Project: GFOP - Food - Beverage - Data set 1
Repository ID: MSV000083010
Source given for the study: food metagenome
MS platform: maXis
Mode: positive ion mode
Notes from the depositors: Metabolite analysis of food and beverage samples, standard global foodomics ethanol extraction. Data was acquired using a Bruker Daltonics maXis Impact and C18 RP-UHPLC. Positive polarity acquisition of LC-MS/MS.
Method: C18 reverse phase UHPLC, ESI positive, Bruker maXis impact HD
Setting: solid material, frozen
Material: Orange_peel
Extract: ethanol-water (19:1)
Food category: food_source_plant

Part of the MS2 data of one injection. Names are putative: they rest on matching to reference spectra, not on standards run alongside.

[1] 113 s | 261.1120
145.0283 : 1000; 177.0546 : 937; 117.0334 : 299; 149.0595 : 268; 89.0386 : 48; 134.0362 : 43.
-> Peaks explained: 177.0546 C10H9O3+, 145.0283 C9H5O2+. Ion formula C15H17O4+; adduct and structure open. Class: Cinnamic acids and derivatives.

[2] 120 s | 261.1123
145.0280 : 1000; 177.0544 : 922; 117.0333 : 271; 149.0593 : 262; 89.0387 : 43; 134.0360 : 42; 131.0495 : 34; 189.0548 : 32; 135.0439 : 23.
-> Main product ions: 177.0544 C10H9O3+, 149.0593 C9H9O2+, 145.0280 C9H5O2+, 117.0333 C8H5O+. Ion formula C15H17O4+; adduct and structure open.

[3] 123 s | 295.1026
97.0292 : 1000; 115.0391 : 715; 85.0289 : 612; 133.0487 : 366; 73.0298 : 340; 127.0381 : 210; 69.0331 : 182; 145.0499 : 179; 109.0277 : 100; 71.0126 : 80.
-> Fragments: 133.0487 C5H9O4+, 127.0381 C6H7O3+, 115.0391 C5H7O3+, 97.0292 C5H5O2+, 85.0289 C4H5O2+, 69.0331 C4H5O+. Ion formula C11H19O9+; adduct and structure open.

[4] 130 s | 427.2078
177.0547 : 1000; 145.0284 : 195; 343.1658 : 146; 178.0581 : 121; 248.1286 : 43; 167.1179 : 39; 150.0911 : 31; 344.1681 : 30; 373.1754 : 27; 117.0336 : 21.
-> Main product ions: 343.1658 C19H23N2O4+, 248.1286 C14H18NO3+, 177.0547 C10H9O3+, 145.0284 C9H5O2+. Ion C20H31N2O8+, likely [M+H]+ of C20H30N2O8; structure open.
Chance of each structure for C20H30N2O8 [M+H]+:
  COc1cc(C=CC(=O)NCCCCNCC(=O)C(O)C(O)C(O)CO)ccc1O (in silico), p=21%
  not listed, p=79%

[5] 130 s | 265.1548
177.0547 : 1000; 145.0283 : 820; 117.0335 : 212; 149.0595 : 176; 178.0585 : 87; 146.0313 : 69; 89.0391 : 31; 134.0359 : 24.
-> Diagnostic: 177.0547 feruloyl acylium. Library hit: Feruloylputrescine; C14H20N2O3; [M+H]+; COc1cc(C=CC(=O)NCCCCN)ccc1O.

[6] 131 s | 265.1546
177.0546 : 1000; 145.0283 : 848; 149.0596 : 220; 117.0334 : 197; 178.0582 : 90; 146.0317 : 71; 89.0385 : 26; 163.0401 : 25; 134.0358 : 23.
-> Fragment formulas: 177.0546 C10H9O3+, 145.0283 C9H5O2+. Feruloylputrescine, C14H20N2O3, [M+H]+, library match (level 2). SMILES COc1cc(C=CC(=O)NCCCCN)ccc1O

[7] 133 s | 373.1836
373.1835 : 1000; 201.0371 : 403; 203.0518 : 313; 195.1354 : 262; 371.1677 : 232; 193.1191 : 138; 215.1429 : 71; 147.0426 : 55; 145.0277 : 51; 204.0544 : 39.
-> Ion C16H30NaO8+, likely [M+Na]+ of C16H30O8; structure open. Class: Fatty Acyls.

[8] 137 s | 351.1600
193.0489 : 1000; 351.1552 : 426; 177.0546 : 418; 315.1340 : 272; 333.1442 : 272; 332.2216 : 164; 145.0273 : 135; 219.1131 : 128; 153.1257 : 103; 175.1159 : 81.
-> Unknown.

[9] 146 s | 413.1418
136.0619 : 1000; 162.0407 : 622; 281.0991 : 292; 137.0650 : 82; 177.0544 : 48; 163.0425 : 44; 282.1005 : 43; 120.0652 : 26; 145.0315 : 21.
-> The precursor loses C5H8O4 (an anhydropentose) to 281.0991. Diagnostic: 136.0619 protonated adenine. Level 2: N6-Threonylcarbamoyladenosine | C15H20N6O8 | [M+H]+ | CC(O)C(NC(=O)Nc1ncnc2c1ncn2C1OC(CO)C(O)C1O)C(=O)O

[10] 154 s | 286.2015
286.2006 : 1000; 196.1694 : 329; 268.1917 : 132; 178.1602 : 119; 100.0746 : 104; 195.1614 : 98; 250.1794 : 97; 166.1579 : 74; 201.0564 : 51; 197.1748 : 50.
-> Fragment formulas: 250.1794 C15H24NO2+, 196.1694 C12H22NO+. Ion formula C15H28NO4+; adduct and structure open.

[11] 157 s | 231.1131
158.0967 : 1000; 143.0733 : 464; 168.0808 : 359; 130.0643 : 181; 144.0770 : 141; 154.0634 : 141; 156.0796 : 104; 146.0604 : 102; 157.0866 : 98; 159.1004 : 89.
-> Assigned ions: 168.0808 C12H10N+, 158.0967 C11H12N+, 146.0604 C9H8NO+, 130.0643 C9H8N+. Neutral formula C13H14N2O2 ([M+H]+); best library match Tetrahydroharman-3-carboxylic acid, SMILES CC1NC(C(=O)O)Cc2c1[nH]c1ccccc21.

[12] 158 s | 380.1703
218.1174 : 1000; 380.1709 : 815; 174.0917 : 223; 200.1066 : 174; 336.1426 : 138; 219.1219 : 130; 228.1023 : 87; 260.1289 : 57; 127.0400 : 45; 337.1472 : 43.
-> Peaks explained: 218.1174 C13H16NO2+, 174.0917 C11H12NO+. Ion C19H26NO7+, likely [M+H]+ of C19H25NO7; structure open.

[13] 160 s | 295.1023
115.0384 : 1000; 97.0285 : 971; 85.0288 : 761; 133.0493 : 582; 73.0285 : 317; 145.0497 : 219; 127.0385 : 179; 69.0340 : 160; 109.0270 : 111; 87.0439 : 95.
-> Fragment formulas: 115.0384 C5H7O3+, 97.0285 C5H5O2+. Ion formula C11H19O9+; adduct and structure open.

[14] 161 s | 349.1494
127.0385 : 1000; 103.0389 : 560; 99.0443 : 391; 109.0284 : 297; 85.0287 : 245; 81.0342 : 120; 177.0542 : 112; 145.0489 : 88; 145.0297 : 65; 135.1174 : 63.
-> Peaks explained: 127.0385 C6H7O3+, 109.0284 C6H5O2+, 103.0389 C4H7O3+, 99.0443 C5H7O2+, 85.0287 C4H5O2+, 81.0342 C5H5O+. Ion formula C15H25O9+; adduct and structure open.
Chance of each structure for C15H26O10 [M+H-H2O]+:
  CC(C)OC1OC(COC(=O)CC(C)(O)CC(=O)O)C(O)C(O)C1O, p=30%
  CC(C)OC1OC(CO)C(OC(=O)CC(C)(O)CC(=O)O)C(O)C1O, p=7%
  not listed, p=63%

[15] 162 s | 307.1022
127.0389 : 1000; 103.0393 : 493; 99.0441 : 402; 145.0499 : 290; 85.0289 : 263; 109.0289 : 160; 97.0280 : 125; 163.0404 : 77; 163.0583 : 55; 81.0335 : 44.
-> Fragment formulas: 145.0499 C6H9O4+, 127.0389 C6H7O3+, 109.0289 C6H5O2+, 103.0393 C4H7O3+, 99.0441 C5H7O2+, 85.0289 C4H5O2+. Ion formula C12H19O9+; adduct and structure open.

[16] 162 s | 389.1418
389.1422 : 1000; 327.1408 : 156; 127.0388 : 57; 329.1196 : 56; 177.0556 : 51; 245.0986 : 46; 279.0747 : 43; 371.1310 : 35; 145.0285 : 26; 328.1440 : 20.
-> Ion C15H26NaO10+, likely [M+Na]+ of C15H26O10; structure open. This ion alone may not settle the call.

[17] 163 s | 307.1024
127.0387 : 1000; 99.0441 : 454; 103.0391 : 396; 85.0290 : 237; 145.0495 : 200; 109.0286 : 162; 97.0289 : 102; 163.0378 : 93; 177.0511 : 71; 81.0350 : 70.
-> Fragments: 145.0495 C6H9O4+, 127.0387 C6H7O3+, 109.0286 C6H5O2+, 103.0391 C4H7O3+, 99.0441 C5H7O2+, 85.0290 C4H5O2+. Ion formula C12H19O9+; adduct and structure open.
Chance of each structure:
  CC(O)(CC(=O)O)CC(=O)OCC1OC(O)C(O)C(O)C1O as [M+H-H2O]+, p=30%
  OCC1=CC(O)C(O)C(OC2C(CO)OC(O)C(O)C2O)O1 as [M+H-H2O]+, p=4%
  CC(=O)OCC1OC(OC2COC(=O)C2)C(O)C(O)C1O as [M+H]+ (in silico), p=4%
  not listed, p=62%

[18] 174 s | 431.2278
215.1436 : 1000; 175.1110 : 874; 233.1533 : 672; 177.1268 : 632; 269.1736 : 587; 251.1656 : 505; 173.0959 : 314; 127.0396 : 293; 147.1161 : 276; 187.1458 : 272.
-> Fragment formulas: 233.1533 C15H21O2+, 215.1436 C15H19O+, 177.1268 C12H17O+, 175.1110 C12H15O+. Ion C21H35O9+, likely [M+H]+ of C21H34O9; structure open.

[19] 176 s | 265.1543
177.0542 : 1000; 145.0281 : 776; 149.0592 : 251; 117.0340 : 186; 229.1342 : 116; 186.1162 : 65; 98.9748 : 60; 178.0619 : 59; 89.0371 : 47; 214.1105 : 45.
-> [M+H]+ of C14H20N2O3: Feruloylputrescine, COc1cc(C=CC(=O)NCCCCN)ccc1O, or an isomer much like it.
Chance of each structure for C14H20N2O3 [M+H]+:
  Feruloylputrescine, COc1cc(C=CC(=O)NCCCCN)ccc1O, p=47%
  not listed, p=53%

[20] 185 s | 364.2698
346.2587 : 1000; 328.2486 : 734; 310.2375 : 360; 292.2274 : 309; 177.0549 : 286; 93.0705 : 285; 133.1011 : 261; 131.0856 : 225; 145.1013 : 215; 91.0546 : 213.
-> Main product ions: 346.2587 C18H36NO5+, 328.2486 C18H34NO4+, 310.2375 C18H32NO3+, 292.2274 C18H30NO2+. Ion C18H38NO6+, likely [M+H]+ of C18H37NO6; structure open.
Chance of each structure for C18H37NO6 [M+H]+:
  OCCCC(O)CCCCCCCCC(O)C1NC(CO)C(O)C1O, p=23%
  OCCCC(O)C(O)CCCCCCCCC1NC(CO)C(O)C1O, p=3%
  OCCCCC(O)CCC(O)CCCCCC1NC(CO)C(O)C1O (in silico), p=3%
  OCCCCC(O)CCCCCCCC(O)C1NC(CO)C(O)C1O (in silico), p=3%
  not listed, p=68%

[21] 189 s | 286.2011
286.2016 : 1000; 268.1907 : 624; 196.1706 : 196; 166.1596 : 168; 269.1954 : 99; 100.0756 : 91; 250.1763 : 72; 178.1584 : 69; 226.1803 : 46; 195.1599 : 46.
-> Main product ions: 268.1907 C15H26NO3+, 166.1596 C11H20N+, 100.0756 C5H10NO+. Ion formula C15H28NO4+; adduct and structure open.

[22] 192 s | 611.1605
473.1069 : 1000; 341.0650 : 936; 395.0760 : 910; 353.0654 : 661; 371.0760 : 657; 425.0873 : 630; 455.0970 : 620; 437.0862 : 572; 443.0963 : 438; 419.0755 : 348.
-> Fragment formulas: 473.1069 C23H21O11+, 371.0760 C19H15O8+, 353.0654 C19H13O7+, 341.0650 C18H13O7+. Ion formula C27H31O16+; adduct and structure open.

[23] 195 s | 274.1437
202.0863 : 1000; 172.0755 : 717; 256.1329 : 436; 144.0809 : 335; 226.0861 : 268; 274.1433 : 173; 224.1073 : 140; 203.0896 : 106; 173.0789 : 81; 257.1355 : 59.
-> Main product ions: 256.1329 C16H18NO2+, 202.0863 C12H12NO2+, 172.0755 C11H10NO+, 144.0809 C10H10N+. Ion C16H20NO3+, likely [M+H]+ of C16H19NO3; structure open.
Chance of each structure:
  COc1c(CC2OC2(C)C)c(=O)n(C)c2ccccc12 as [M+H]+, p=14%
  Edulinine, COc1c(CC(O)C(C)(C)O)c(=O)n(C)c2ccccc12 as [M+H-H2O]+, p=11%
  Orijanone, COc1c(CC(=O)C(C)C)c(=O)n(C)c2ccccc12 as [M+H]+, p=11%
  COc1c2c(nc3c(C)cccc13)OC(C(C)(C)O)C2 as [M+H]+ (in silico), p=6%
  not listed, p=58%

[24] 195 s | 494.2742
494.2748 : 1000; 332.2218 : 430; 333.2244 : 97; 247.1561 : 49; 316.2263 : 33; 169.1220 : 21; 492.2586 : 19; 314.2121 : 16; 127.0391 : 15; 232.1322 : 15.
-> No confident match or formula.

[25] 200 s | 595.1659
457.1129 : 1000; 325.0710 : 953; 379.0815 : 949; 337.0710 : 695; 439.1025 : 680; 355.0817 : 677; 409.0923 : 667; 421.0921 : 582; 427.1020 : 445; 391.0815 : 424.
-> Fragment formulas: 457.1129 C23H21O10+, 355.0817 C19H15O7+, 337.0710 C19H13O6+, 325.0710 C18H13O6+. [M+H]+ of Vicenin 2 (C27H30O15); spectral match. OC1C(CO)OC(c2c(O)c(C3OC(CO)C(O)C(O)C3O)c3oc(-c4ccc(O)cc4)cc(=O)c3c2O)C(O)C1O The isomer 5,7-dihydroxy-3-(4-hydroxyphenyl)-6,8-bis[3,4,5-trihydroxy-6-(hydroxymethyl)oxan-2-yl]chromen-4-one (O=c1c(-c2ccc(O)cc2)coc2c(C3OC(CO)C(O)C(O)C3O)c(O)c(C3OC(CO)C(O)C(O)C3O)c(O)c12) fits about as well.

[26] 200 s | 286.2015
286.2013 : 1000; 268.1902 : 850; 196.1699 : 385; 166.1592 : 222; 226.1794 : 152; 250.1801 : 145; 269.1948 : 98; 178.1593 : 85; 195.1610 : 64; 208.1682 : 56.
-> Peaks explained: 268.1902 C15H26NO3+, 196.1699 C12H22NO+. Ion formula C15H28NO4+; adduct and structure open.

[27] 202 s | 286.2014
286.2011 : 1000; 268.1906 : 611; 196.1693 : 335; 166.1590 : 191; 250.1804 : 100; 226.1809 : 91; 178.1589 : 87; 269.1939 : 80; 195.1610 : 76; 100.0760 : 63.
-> Main product ions: 268.1906 C15H26NO3+, 250.1804 C15H24NO2+, 226.1809 C13H24NO2+, 196.1693 C12H22NO+, 178.1589 C12H20N+, 166.1590 C11H20N+. Ion formula C15H28NO4+; adduct and structure open.

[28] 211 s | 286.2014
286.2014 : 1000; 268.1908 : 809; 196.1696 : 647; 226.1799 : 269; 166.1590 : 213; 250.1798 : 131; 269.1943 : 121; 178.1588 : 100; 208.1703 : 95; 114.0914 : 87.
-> Main product ions: 268.1908 C15H26NO3+, 226.1799 C13H24NO2+, 196.1696 C12H22NO+. Ion formula C15H28NO4+; adduct and structure open.

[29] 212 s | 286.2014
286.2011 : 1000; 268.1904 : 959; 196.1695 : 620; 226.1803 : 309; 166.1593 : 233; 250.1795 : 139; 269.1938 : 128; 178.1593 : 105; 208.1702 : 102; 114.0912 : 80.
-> Main product ions: 268.1904 C15H26NO3+, 226.1803 C13H24NO2+, 196.1695 C12H22NO+. Ion formula C15H28NO4+; adduct and structure open.

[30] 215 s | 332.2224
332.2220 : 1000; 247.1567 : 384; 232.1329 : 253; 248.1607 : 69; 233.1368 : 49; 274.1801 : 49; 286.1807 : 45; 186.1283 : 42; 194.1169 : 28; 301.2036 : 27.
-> Fragments: 286.1807 C18H24NO2+, 274.1801 C17H24NO2+, 232.1329 C14H18NO2+, 186.1283 C13H16N+. Ion formula C20H30NO3+; adduct and structure open.
